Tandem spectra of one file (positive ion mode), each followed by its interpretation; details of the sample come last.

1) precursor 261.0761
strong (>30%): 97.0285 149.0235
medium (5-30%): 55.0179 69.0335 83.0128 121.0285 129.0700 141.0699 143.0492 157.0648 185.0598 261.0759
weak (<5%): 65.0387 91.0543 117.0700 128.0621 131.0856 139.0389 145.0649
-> Ion formula C14H13O5+; adduct and structure open. Observed at 3.6 min.
Fragment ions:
- 55.0179 C3H3O+
- 69.0335 C4H5O+
- 83.0128 C4H3O2+
- 91.0543 C7H7+
- 97.0285 C5H5O2+
- 117.0700 C9H9+
- 121.0285 C7H5O2+
- 129.0700 C10H9+
- 131.0856 C10H11+
- 141.0699 C11H9+
- 143.0492 C10H7O+
- 149.0235 C8H5O3+
- 157.0648 C11H9O+
- 185.0598 C12H9O2+
- 261.0759 C14H13O5+ (precursor)

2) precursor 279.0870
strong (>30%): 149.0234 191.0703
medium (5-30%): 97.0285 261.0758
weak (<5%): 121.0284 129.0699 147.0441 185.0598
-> Ion formula probably C14H15O6+. Observed at 3.6 min.
Fragment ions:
- 97.0285 C5H5O2+
- 129.0699 C10H9+
- 147.0441 C9H7O2+
- 149.0234 C8H5O3+
- 191.0703 C11H11O3+
- 261.0758 C14H13O5+

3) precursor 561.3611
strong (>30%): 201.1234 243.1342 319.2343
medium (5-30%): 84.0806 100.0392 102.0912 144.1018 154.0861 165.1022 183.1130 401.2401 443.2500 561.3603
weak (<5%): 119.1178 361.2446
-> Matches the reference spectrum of deferoxamine. Formula C25H48N6O8, ion [M+H]+, structure CC(=O)N(O)CCCCCNC(=O)CCC(=O)N(O)CCCCCNC(=O)CCC(=O)N(O)CCCCCN. A positional isomer or stereoisomer could give the same spectrum. Observed at 3.6 min.
Fragment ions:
- 84.0806 C5H10N+
- 100.0392 C4H6NO2+
- 102.0912 C5H12NO+
- 119.1178 C5H15N2O+ (piece *N(O)CCCCCN)
- 144.1018 C7H14NO2+ (piece *CCCCCN(O)C(C)=O)
- 154.0861 C8H12NO2+
- 165.1022 C9H13N2O+
- 183.1130 C9H15N2O2+
- 201.1234 C9H17N2O3+
- 243.1342 C11H19N2O4+ (piece *C(=O)CCC(=O)NCCCCCN(O)C(C)=O)
- 319.2343 C14H31N4O4+ (piece *N(O)CCCCCNC(=O)CCC(=O)N(O)CCCCCN)
- 361.2446 C16H33N4O5+
- 401.2401 C18H33N4O6+
- 443.2500 C20H35N4O7+
- 561.3603 C25H49N6O8+ (precursor)

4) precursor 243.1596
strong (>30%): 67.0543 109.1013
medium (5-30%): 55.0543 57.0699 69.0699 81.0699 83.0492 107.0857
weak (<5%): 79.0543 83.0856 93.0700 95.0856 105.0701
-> C13H23O4+; most likely C13H22O4 as [M+H]+. No structure assigned. Observed at 3.6 min.
Fragment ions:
- 55.0543 C4H7+
- 57.0699 C4H9+
- 67.0543 C5H7+
- 69.0699 C5H9+
- 81.0699 C6H9+
- 83.0492 C5H7O+
- 83.0856 C6H11+
- 95.0856 C7H11+
- 107.0857 C8H11+
- 109.1013 C8H13+

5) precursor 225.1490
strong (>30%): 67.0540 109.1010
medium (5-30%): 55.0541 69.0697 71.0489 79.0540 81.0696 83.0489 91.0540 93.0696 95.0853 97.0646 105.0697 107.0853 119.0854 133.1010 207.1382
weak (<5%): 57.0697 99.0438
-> Ion formula C13H21O3+; adduct and structure open. Observed at 3.6 min.
Fragment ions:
- 55.0541 C4H7+
- 57.0697 C4H9+
- 67.0540 C5H7+
- 69.0697 C5H9+
- 71.0489 C4H7O+
- 79.0540 C6H7+
- 81.0696 C6H9+
- 83.0489 C5H7O+
- 91.0540 C7H7+
- 93.0696 C7H9+
- 95.0853 C7H11+
- 97.0646 C6H9O+
- 105.0697 C8H9+
- 107.0853 C8H11+
- 109.1010 C8H13+
- 119.0854 C9H11+
- 133.1010 C10H13+
- 207.1382 C13H19O2+

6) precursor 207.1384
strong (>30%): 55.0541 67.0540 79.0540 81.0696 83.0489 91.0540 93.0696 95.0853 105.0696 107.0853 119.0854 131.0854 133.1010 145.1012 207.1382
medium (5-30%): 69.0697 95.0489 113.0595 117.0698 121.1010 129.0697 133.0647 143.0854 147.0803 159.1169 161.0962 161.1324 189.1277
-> Ion formula C13H19O2+; adduct and structure open. Observed at 3.6 min.
Fragment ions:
- 55.0541 C4H7+
- 67.0540 C5H7+
- 69.0697 C5H9+
- 79.0540 C6H7+
- 81.0696 C6H9+
- 83.0489 C5H7O+
- 91.0540 C7H7+
- 93.0696 C7H9+
- 95.0489 C6H7O+
- 95.0853 C7H11+
- 105.0696 C8H9+
- 107.0853 C8H11+
- 113.0595 C6H9O2+
- 117.0698 C9H9+
- 119.0854 C9H11+
- 121.1010 C9H13+
- 129.0697 C10H9+
- 131.0854 C10H11+
- 133.0647 C9H9O+
- 133.1010 C10H13+
- 143.0854 C11H11+
- 145.1012 C11H13+
- 147.0803 C10H11O+
- 159.1169 C12H15+
- 161.0962 C11H13O+
- 161.1324 C12H17+
- 189.1277 C13H17O+
- 207.1382 C13H19O2+ (precursor)

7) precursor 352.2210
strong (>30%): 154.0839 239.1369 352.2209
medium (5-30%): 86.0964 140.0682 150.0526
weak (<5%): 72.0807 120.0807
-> C16H31N3NaO4+; most likely C16H31N3O4 as [M+Na]+. No structure assigned. Observed at 3.6 min.
Fragment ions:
- 72.0807 C4H10N+
- 86.0964 C5H12N+
- 120.0807 C8H10N+
- 140.0682 C5H11NNaO2+
- 150.0526 C6H9NNaO2+
- 154.0839 C6H13NNaO2+
- 239.1369 C10H20N2NaO3+
- 352.2209 C16H31N3NaO4+ (precursor)

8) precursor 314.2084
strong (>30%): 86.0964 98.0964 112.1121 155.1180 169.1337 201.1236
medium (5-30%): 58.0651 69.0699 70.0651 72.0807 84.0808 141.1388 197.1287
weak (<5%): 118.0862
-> C15H28N3O4+; most likely C15H27N3O4 as [M+H]+. No structure assigned. Observed at 3.7 min.
Fragment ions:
- 58.0651 C3H8N+
- 69.0699 C5H9+
- 70.0651 C4H8N+
- 72.0807 C4H10N+
- 84.0808 C5H10N+
- 86.0964 C5H12N+
- 98.0964 C6H12N+
- 112.1121 C7H14N+
- 141.1388 C8H17N2+
- 155.1180 C8H15N2O+
- 169.1337 C9H17N2O+
- 197.1287 C10H17N2O2+
- 201.1236 C9H17N2O3+

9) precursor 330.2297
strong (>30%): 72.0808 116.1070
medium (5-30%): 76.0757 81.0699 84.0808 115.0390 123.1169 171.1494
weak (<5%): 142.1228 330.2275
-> C17H32NO5+; most likely C17H31NO5 as [M+H]+. No structure assigned. Observed at 3.7 min.
Fragment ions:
- 72.0808 C4H10N+
- 76.0757 C3H10NO+
- 81.0699 C6H9+
- 84.0808 C5H10N+
- 115.0390 C5H7O3+
- 116.1070 C6H14NO+
- 123.1169 C9H15+
- 142.1228 C8H16NO+
- 330.2275 C17H32NO5+ (precursor)
Chance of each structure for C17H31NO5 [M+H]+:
- 9% COCCN1C(C)(C)CC(OC(=O)CCCC(=O)O)CC1(C)C (in silico)
- 6% COCCN1C(C)(C)CC(OC(=O)CCC(=O)OC)CC1(C)C (in silico)
- 85% something else

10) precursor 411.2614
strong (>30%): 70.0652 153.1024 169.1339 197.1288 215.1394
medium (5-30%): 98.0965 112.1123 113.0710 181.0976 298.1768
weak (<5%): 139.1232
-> C20H35N4O5+; most likely C20H34N4O5 as [M+H]+. No structure assigned. Observed at 3.7 min.
Fragment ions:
- 70.0652 C4H8N+
- 98.0965 C6H12N+
- 112.1123 C7H14N+
- 113.0710 C5H9N2O+
- 153.1024 C8H13N2O+
- 169.1339 C9H17N2O+
- 181.0976 C9H13N2O2+
- 197.1288 C10H17N2O2+
- 215.1394 C10H19N2O3+
- 298.1768 C14H24N3O4+

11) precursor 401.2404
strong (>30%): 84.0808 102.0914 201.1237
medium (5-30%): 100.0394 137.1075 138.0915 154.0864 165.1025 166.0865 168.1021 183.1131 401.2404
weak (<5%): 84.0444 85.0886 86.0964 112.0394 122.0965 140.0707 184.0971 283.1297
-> Level 3: C18H32N4O6 | [M+H]+ | Bisucaberin or isomer | C1CCCNC(=O)CCC(=O)N(O)CCCCCNC(=O)CCC(=O)N(O)C1. Observed at 3.7 min.
Fragment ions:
- 84.0444 C4H6NO+
- 84.0808 C5H10N+
- 86.0964 C5H12N+
- 100.0394 C4H6NO2+
- 102.0914 C5H12NO+
- 112.0394 C5H6NO2+
- 122.0965 C8H12N+
- 137.1075 C8H13N2+
- 138.0915 C8H12NO+
- 140.0707 C7H10NO2+
- 154.0864 C8H12NO2+
- 165.1025 C9H13N2O+
- 166.0865 C9H12NO2+
- 168.1021 C9H14NO2+
- 183.1131 C9H15N2O2+
- 184.0971 C9H14NO3+
- 201.1237 C9H17N2O3+
- 283.1297 C13H19N2O5+
- 401.2404 C18H33N4O6+ (precursor)

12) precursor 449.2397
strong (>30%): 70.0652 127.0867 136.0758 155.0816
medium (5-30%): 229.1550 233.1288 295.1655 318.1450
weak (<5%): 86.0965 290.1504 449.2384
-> C22H33N4O6+; most likely C22H32N4O6 as [M+H]+. No structure assigned. Class: Polypeptides. Observed at 3.7 min.
Fragment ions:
- 70.0652 C4H8N+
- 127.0867 C6H11N2O+
- 136.0758 C8H10NO+
- 155.0816 C7H11N2O2+
- 229.1550 C11H21N2O3+
- 233.1288 C13H17N2O2+
- 295.1655 C15H23N2O4+
- 318.1450 C16H20N3O4+
- 449.2384 C22H33N4O6+ (precursor)
Chance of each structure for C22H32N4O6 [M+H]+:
- 15% CCC(C)C(NC(=O)CNC(=O)C1CCCN1C(=O)C(N)Cc1ccc(O)cc1)C(=O)O
- 4% CC(C)CC(NC(=O)CNC(=O)C1CCCN1C(=O)C(N)Cc1ccc(O)cc1)C(=O)O (in silico)
- 81% something else

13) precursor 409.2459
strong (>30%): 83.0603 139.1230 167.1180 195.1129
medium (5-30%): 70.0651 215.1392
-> C20H33N4O5+; most likely C20H32N4O5 as [M+H]+. No structure assigned. Observed at 3.7 min.
Fragment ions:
- 70.0651 C4H8N+
- 83.0603 C4H7N2+
- 139.1230 C8H15N2+
- 167.1180 C9H15N2O+
- 195.1129 C10H15N2O2+
- 215.1392 C10H19N2O3+

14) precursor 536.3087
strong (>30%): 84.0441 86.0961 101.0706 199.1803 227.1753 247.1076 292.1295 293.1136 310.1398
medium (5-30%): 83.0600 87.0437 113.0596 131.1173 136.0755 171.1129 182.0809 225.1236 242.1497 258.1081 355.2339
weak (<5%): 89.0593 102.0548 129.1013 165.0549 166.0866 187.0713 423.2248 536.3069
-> C26H42N5O7+; most likely C26H41N5O7 as [M+H]+. No structure assigned. Observed at 3.7 min.
Fragment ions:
- 83.0600 C4H7N2+
- 84.0441 C4H6NO+
- 86.0961 C5H12N+
- 87.0437 C4H7O2+
- 101.0706 C4H9N2O+
- 113.0596 C6H9O2+
- 131.1173 C6H15N2O+
- 136.0755 C8H10NO+
- 166.0866 C9H12NO2+
- 171.1129 C8H15N2O2+
- 182.0809 C9H12NO3+
- 199.1803 C11H23N2O+
- 225.1236 C11H17N2O3+
- 227.1753 C12H23N2O2+
- 242.1497 C11H20N3O3+
- 247.1076 C13H15N2O3+
- 258.1081 C10H16N3O5+
- 292.1295 C14H18N3O4+
- 293.1136 C14H17N2O5+
- 310.1398 C14H20N3O5+
- 355.2339 C17H31N4O4+
- 536.3069 C26H42N5O7+ (precursor)
Chance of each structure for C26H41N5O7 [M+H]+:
- 5% CCC(C)C(N)C(=O)NC(CC(C)C)C(=O)NC(CCC(N)=O)C(=O)NC(Cc1ccc(O)cc1)C(=O)O (in silico)
- 4% CCC(C)C(N)C(=O)NC(C(=O)NC(CCC(N)=O)C(=O)NC(Cc1ccc(O)cc1)C(=O)O)C(C)CC (in silico)
- 3% CC(C)CC(N)C(=O)NC(CC(C)C)C(=O)NC(CCC(N)=O)C(=O)NC(Cc1ccc(O)cc1)C(=O)O (in silico)
- 88% something else

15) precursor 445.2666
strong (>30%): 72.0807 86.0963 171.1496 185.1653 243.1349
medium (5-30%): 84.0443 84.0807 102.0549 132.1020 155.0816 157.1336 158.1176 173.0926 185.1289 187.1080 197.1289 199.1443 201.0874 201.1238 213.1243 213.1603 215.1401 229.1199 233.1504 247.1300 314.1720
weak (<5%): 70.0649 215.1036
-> C20H37N4O7+; most likely C20H36N4O7 as [M+H]+. No structure assigned. Observed at 3.7 min.
Fragment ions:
- 70.0649 C4H8N+
- 72.0807 C4H10N+
- 84.0443 C4H6NO+
- 84.0807 C5H10N+
- 86.0963 C5H12N+
- 102.0549 C4H8NO2+
- 132.1020 C6H14NO2+
- 155.0816 C7H11N2O2+
- 157.1336 C8H17N2O+
- 158.1176 C8H16NO2+
- 171.1496 C9H19N2O+
- 173.0926 C7H13N2O3+
- 185.1289 C9H17N2O2+
- 185.1653 C10H21N2O+
- 187.1080 C8H15N2O3+
- 197.1289 C10H17N2O2+
- 199.1443 C10H19N2O2+
- 201.0874 C8H13N2O4+
- 201.1238 C9H17N2O3+
- 213.1243 C10H17N2O3+
- 213.1603 C11H21N2O2+
- 215.1036 C9H15N2O4+
- 215.1401 C10H19N2O3+
- 233.1504 C10H21N2O4+
- 243.1349 C11H19N2O4+
- 247.1300 C10H19N2O5+
- 314.1720 C14H24N3O5+
Chance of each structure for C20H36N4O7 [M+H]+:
- 9% CCC(C)C(NC(=O)C(CC(=O)O)NC(=O)C(NC(=O)C(N)C(C)C)C(C)C)C(=O)O (in silico)
- 6% CCC(C)C(NC(=O)C(NC(=O)C(N)C(C)C)C(C)C)C(=O)NC(CC(=O)O)C(=O)O
- 5% CC(C)CC(NC(=O)C(CC(=O)O)NC(=O)C(NC(=O)C(N)C(C)C)C(C)C)C(=O)O (in silico)
- 80% something else

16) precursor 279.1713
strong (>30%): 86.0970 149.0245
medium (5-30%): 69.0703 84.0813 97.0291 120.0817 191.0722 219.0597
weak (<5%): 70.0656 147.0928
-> C15H23N2O3+; most likely C15H22N2O3 as [M+H]+. No structure assigned. Observed at 3.8 min.
Fragment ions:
- 69.0703 C5H9+
- 70.0656 C4H8N+
- 84.0813 C5H10N+
- 86.0970 C5H12N+
- 97.0291 C5H5O2+
- 120.0817 C8H10N+
Chance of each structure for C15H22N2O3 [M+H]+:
- 17% H-Ile-Phe, CCC(C)C(N)C(=O)NC(Cc1ccccc1)C(=O)O
- 6% H-Leu-Phe-OH, CC(C)CC(N)C(=O)NC(Cc1ccccc1)C(=O)O
- 77% something else

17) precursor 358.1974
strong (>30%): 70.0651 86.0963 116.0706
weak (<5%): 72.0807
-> C16H28N3O6+; most likely C16H27N3O6 as [M+H]+. No structure assigned. Observed at 3.8 min.
Fragment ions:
- 70.0651 C4H8N+
- 86.0963 C5H12N+
- 116.0706 C5H10NO2+
Chance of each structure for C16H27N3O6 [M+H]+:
- 12% CCC(C)C(NC(=O)C(CO)NC(C)=O)C(=O)N1CCCC1C(=O)O (in silico)
- 88% something else

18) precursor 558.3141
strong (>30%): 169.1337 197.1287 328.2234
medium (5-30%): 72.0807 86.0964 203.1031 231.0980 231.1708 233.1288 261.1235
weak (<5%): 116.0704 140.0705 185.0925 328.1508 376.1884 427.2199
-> C25H44N5O9+; most likely C25H43N5O9 as [M+H]+. No structure assigned. Observed at 3.8 min.
Fragment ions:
- 72.0807 C4H10N+
- 86.0964 C5H12N+
- 140.0705 C7H10NO2+
- 169.1337 C9H17N2O+
- 197.1287 C10H17N2O2+
- 203.1031 C8H15N2O4+
- 231.0980 C9H15N2O5+
- 231.1708 C11H23N2O3+
- 233.1288 C13H17N2O2+
- 261.1235 C14H17N2O3+
- 328.1508 C14H22N3O6+
- 328.2234 C16H30N3O4+
Chance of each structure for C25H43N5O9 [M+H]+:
- 5% CCC(C)C(NC(=O)C(NC(=O)C1CCCN1C(=O)C(CCC(=O)O)NC(=O)C(N)C(C)O)C(C)C)C(=O)O (in silico)
- 5% CC(C)CC(NC(=O)C(NC(=O)C1CCCN1C(=O)C(CCC(=O)O)NC(=O)C(N)C(C)O)C(C)C)C(=O)O (in silico)
- 90% something else

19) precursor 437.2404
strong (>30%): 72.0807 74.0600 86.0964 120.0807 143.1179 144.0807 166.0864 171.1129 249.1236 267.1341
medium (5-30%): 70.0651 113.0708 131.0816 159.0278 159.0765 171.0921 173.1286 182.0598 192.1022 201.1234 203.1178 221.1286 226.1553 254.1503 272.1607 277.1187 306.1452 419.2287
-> C21H33N4O6+; most likely C21H32N4O6 as [M+H]+. No structure assigned. Observed at 3.8 min.
Fragment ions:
- 70.0651 C4H8N+
- 72.0807 C4H10N+
- 74.0600 C3H8NO+
- 86.0964 C5H12N+
- 113.0708 C5H9N2O+
- 120.0807 C8H10N+
- 131.0816 C5H11N2O2+
- 143.1179 C7H15N2O+
- 144.0807 C10H10N+
- 159.0278 C4H5N3O4+•
- 159.0765 C6H11N2O3+
- 166.0864 C9H12NO2+
- 171.0921 C11H11N2+
- 171.1129 C8H15N2O2+
- 173.1286 C8H17N2O2+
- 182.0598 C12H8NO+
- 192.1022 C11H14NO2+
- 201.1234 C9H17N2O3+
- 203.1178 C12H15N2O+
- 221.1286 C12H17N2O2+
- 226.1553 C11H20N3O2+
- 249.1236 C13H17N2O3+
- 254.1503 C12H20N3O3+
- 267.1341 C13H19N2O4+
- 272.1607 C12H22N3O4+
- 277.1187 C14H17N2O4+
- 306.1452 C15H20N3O4+
- 419.2287 C21H31N4O5+
Chance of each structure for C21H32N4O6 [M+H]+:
- 13% CC(C)CC(NC(=O)CN)C(=O)NC(C(=O)NC(Cc1ccccc1)C(=O)O)C(C)O (in silico)
- 87% something else

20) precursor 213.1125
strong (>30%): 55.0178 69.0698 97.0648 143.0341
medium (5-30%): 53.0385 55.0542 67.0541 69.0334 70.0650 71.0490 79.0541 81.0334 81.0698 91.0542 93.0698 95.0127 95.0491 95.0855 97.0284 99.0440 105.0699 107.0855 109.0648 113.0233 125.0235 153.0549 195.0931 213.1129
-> Precursor ion composition C11H17O4+; no structure assigned. Observed at 3.8 min.
Fragment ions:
- 53.0385 C4H5+
- 55.0178 C3H3O+
- 55.0542 C4H7+
- 67.0541 C5H7+
- 69.0334 C4H5O+
- 69.0698 C5H9+
- 71.0490 C4H7O+
- 79.0541 C6H7+
- 81.0334 C5H5O+
- 81.0698 C6H9+
- 91.0542 C7H7+
- 93.0698 C7H9+
- 95.0127 C5H3O2+
- 95.0491 C6H7O+
- 95.0855 C7H11+
- 97.0284 C5H5O2+
- 97.0648 C6H9O+
- 99.0440 C5H7O2+
- 105.0699 C8H9+
- 107.0855 C8H11+
- 109.0648 C7H9O+
- 113.0233 C5H5O3+
- 125.0235 C6H5O3+
- 143.0341 C6H7O4+
- 153.0549 C8H9O3+
- 213.1129 C11H17O4+ (precursor)

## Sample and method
Organism or sample type: Streptomyces coelicolor
Instrument: Orbitrap ID-X
Study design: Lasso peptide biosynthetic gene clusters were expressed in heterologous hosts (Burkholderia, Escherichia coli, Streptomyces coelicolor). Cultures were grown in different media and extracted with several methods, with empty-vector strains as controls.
Extract: butanol
Method: Orbitrap ID-X LC-MS/MS
Title: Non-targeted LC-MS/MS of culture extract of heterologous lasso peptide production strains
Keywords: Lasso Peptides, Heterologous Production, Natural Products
